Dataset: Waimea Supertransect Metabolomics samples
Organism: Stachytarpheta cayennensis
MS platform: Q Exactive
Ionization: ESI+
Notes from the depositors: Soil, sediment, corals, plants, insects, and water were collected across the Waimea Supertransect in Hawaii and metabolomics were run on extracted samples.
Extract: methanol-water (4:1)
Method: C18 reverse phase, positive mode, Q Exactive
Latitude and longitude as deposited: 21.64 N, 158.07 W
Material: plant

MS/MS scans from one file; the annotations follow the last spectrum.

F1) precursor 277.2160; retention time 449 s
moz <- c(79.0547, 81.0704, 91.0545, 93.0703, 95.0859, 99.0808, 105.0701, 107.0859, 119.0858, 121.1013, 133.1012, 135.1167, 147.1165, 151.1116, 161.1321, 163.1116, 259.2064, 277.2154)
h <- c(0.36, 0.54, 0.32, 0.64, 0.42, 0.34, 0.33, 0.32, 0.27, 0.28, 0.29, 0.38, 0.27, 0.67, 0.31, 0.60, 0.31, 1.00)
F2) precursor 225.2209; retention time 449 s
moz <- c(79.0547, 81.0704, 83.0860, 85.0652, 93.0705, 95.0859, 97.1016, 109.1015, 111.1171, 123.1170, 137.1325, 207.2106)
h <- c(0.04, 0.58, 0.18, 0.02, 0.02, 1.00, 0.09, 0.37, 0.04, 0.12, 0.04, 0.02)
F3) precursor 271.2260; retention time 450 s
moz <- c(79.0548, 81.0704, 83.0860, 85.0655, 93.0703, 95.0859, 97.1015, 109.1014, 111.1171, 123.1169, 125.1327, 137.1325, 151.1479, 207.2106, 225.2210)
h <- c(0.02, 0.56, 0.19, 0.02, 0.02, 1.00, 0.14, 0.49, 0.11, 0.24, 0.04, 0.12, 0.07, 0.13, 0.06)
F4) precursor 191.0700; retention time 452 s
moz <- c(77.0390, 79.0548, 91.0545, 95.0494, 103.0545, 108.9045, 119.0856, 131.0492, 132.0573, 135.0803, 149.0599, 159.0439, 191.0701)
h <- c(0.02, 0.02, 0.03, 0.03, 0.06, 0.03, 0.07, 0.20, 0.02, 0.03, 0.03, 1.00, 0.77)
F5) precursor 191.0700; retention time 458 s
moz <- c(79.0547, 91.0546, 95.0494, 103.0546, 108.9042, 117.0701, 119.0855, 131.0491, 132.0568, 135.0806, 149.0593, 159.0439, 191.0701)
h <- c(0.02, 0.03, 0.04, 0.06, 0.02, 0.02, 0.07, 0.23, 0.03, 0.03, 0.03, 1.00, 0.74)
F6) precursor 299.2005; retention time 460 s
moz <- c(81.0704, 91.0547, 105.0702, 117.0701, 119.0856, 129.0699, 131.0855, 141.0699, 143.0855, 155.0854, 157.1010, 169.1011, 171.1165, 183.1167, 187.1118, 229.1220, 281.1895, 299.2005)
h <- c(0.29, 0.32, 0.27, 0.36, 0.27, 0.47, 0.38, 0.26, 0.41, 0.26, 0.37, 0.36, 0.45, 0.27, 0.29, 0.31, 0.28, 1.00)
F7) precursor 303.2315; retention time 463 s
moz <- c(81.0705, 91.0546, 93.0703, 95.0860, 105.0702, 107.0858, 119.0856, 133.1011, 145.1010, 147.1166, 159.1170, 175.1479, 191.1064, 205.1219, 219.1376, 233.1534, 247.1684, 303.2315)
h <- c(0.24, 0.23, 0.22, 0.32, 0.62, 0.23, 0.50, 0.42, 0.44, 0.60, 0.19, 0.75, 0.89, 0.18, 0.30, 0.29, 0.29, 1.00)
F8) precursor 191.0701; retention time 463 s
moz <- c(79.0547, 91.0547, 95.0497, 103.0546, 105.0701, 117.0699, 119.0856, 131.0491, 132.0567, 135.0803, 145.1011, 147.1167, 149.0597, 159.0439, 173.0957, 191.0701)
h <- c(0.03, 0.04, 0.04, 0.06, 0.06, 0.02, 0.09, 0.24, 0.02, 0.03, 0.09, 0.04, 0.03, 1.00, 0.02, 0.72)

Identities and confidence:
F1 (277.2160): The ion is C18H29O2+. Confidence 1.00.
Fragment ions: m/z 79.0547 C6H7+; m/z 81.0704 C6H9+; m/z 91.0545 C7H7+; m/z 93.0703 C7H9+; m/z 95.0859 C7H11+; m/z 99.0808 C6H11O+; m/z 105.0701 C8H9+; m/z 107.0859 C8H11+; m/z 119.0858 C9H11+; m/z 121.1013 C9H13+; m/z 133.1012 C10H13+; m/z 135.1167 C10H15+; m/z 147.1165 C11H15+; m/z 151.1116 C10H15O+; m/z 161.1321 C12H17+; m/z 163.1116 C11H15O+; m/z 259.2064 C18H27O+ (loss of H2O); m/z 277.2154 C18H29O2+ (precursor)
F2 (225.2209): The ion is C15H29O+.
Fragment ions: m/z 81.0704 C6H9+; m/z 83.0860 C6H11+; m/z 95.0859 C7H11+; m/z 97.1016 C7H13+; m/z 109.1015 C8H13+; m/z 123.1170 C9H15+; m/z 137.1325 C10H17+ (loss of C5H12O)
F3 (271.2260): Ion C16H31O3+, likely [M+H]+ of C16H30O3; structure open.
Fragment ions: m/z 81.0704 C6H9+; m/z 83.0860 C6H11+; m/z 95.0859 C7H11+; m/z 97.1015 C7H13+; m/z 109.1014 C8H13+; m/z 111.1171 C8H15+; m/z 123.1169 C9H15+; m/z 137.1325 C10H17+; m/z 151.1479 C11H19+; m/z 207.2106 C15H27+ (loss of CH2O2 + H2O); m/z 225.2210 C15H29O+ (loss of CH2O2)
F4 (191.0700): The ion is C11H11O3+. Confidence 1.00.
Fragment ions: m/z 103.0545 C8H7+ (loss of C3H4O3); m/z 119.0856 C9H11+ (loss of C2O3); m/z 131.0492 C9H7O+ (loss of C2H4O2); m/z 159.0439 C10H7O2+ (loss of CH4O); m/z 191.0701 C11H11O3+ (precursor)
F5 (191.0700): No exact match. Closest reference: Sinapyl alcohol, COc1cc(C=CCO)cc(OC)c1O ([M+H-H2O]+ 193.0859), shifted by -2.0157 (-H2). Ion formula C11H11O3+. Treat the relationship as a lead only.
Fragment ions: m/z 79.0547 C6H7+; m/z 91.0546 C7H7+; m/z 95.0494 C6H7O+ (loss of C5H4O2); m/z 103.0546 C8H7+ (loss of C3H4O3); m/z 117.0701 C9H9+ (loss of C2H2O3); m/z 119.0855 C9H11+ (loss of C2O3); m/z 131.0491 C9H7O+ (loss of C2H4O2); m/z 135.0806 C9H11O+ (loss of C2O2); m/z 149.0593 C9H9O2+ (loss of C2H2O); m/z 159.0439 C10H7O2+ (loss of CH4O); m/z 191.0701 C11H11O3+ (precursor)
F6 (299.2005): The ion is C20H27O2+.
Fragment ions: m/z 81.0704 C6H9+; m/z 91.0547 C7H7+; m/z 105.0702 C8H9+; m/z 117.0701 C9H9+; m/z 119.0856 C9H11+; m/z 129.0699 C10H9+; m/z 131.0855 C10H11+; m/z 141.0699 C11H9+; m/z 143.0855 C11H11+; m/z 155.0854 C12H11+; m/z 157.1010 C12H13+; m/z 169.1011 C13H13+; m/z 171.1165 C13H15+; m/z 183.1167 C14H15+; m/z 187.1118 C13H15O+; m/z 229.1220 C15H17O2+ (loss of C5H10); m/z 281.1895 C20H25O+ (loss of H2O); m/z 299.2005 C20H27O2+ (precursor)
F7 (303.2315): The ion is C20H31O2+. Confidence 1.00.
Fragment ions: m/z 81.0705 C6H9+; m/z 91.0546 C7H7+; m/z 93.0703 C7H9+; m/z 95.0860 C7H11+; m/z 105.0702 C8H9+; m/z 107.0858 C8H11+; m/z 119.0856 C9H11+; m/z 133.1011 C10H13+; m/z 145.1010 C11H13+; m/z 147.1166 C11H15+; m/z 159.1170 C12H15+; m/z 175.1479 C13H19+; m/z 191.1064 C12H15O2+; m/z 205.1219 C13H17O2+ (loss of C7H14); m/z 219.1376 C14H19O2+ (loss of C6H12); m/z 233.1534 C15H21O2+ (loss of C5H10); m/z 303.2315 C20H31O2+ (precursor)
F8 (191.0701): The ion is C11H11O3+. Confidence 1.00.
Fragment ions: m/z 91.0547 C7H7+; m/z 95.0497 C6H7O+ (loss of C5H4O2); m/z 103.0546 C8H7+ (loss of C3H4O3); m/z 105.0701 C8H9+ (loss of C3H2O3); m/z 119.0856 C9H11+ (loss of C2O3); m/z 131.0491 C9H7O+ (loss of C2H4O2); m/z 159.0439 C10H7O2+ (loss of CH4O); m/z 191.0701 C11H11O3+ (precursor)
